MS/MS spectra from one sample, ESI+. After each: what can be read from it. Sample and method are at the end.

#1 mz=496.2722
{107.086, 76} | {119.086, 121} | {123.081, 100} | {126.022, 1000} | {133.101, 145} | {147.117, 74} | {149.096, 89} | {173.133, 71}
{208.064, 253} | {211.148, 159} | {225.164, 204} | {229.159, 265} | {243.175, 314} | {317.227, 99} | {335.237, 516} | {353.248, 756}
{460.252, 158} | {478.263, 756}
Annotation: Fragments: 478.263 C26H40NO5S+, 353.248 C24H33O2+, 126.022 C2H8NO3S+. Ion formula C26H42NO6S+; adduct and structure open. Class: Steroids and steroid derivatives. Confidence 1.00. Observed at 2.5 min.

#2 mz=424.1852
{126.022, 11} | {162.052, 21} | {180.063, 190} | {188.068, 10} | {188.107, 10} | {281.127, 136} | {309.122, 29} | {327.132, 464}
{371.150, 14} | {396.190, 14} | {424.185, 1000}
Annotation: Fragments: 327.132 C16H20N2NaO4+, 281.127 C15H18N2NaO2+, 180.063 C7H11NNaO3+. Likely formula C21H27N3O5 ([M+Na]+, ion C21H27N3NaO5+). Confidence 0.97. Observed at 2.6 min.
Structure candidates for C21H27N3O5 [M+Na]+, most likely first: CC(=O)N1CCCC1C(=O)NC(Cc1ccccc1)C(=O)N1CCCC1C(=O)O (in silico), p=0.21; none of these, p=0.79

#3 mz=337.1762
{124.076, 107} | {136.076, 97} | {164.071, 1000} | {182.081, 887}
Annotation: Ion formula C17H25N2O5+; adduct and structure open. Another ion of the same compound would help confirm this. Confidence 0.92. Observed at 2.6 min.

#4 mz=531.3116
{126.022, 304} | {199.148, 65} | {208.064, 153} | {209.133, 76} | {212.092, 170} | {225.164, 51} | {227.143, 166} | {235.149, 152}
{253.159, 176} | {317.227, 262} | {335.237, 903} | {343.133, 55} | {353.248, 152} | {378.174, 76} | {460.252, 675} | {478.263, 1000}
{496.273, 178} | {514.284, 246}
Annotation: Peaks explained: 478.263 C26H40NO5S+, 460.252 C26H38NO4S+. Likely formula C26H43NO7S ([M+NH4]+, ion C26H47N2O7S+). Class: Steroids and steroid derivatives. Confidence 0.98. Observed at 2.6 min.
Structure candidates for C26H43NO7S [M+NH4]+, most likely first: 7-oxo-taurodeoxycholate, CC(CCC(=O)NCCS(=O)(=O)O)C1CCC2C3C(=O)CC4CC(O)CCC4(C)C3CC(O)C12C, p=0.44; none of these, p=0.56

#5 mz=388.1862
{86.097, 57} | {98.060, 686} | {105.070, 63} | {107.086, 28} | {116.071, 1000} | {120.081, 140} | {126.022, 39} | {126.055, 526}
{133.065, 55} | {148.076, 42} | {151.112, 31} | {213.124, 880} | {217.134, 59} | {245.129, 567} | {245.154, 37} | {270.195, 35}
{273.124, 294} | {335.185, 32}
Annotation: Likely formula C20H25N3O5 ([M+H]+, ion C20H26N3O5+). Class: Polypeptides. Confidence 0.98. Observed at 2.6 min.
Structure candidates for C20H25N3O5 [M+H]+, most likely first: O=CNC(Cc1ccccc1)C(=O)N1CCCC1C(=O)N1CCCC1C(=O)O (in silico), p=0.17; none of these, p=0.83

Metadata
Sample origin: Mus musculus
Mass spectrometer: Q Exactive
Study design: Fecal metabolomics of mice in four groups combining bile salt hydrolase status (BSH+ or BSH-) with air or intermittent hypoxia exposure. The study asks how hypoxia and bile salt hydrolase activity change the fecal bile acid and metabolite profile.
This injection: material: feces
Data set: IHCair BSH mouse fecal QE
Accession: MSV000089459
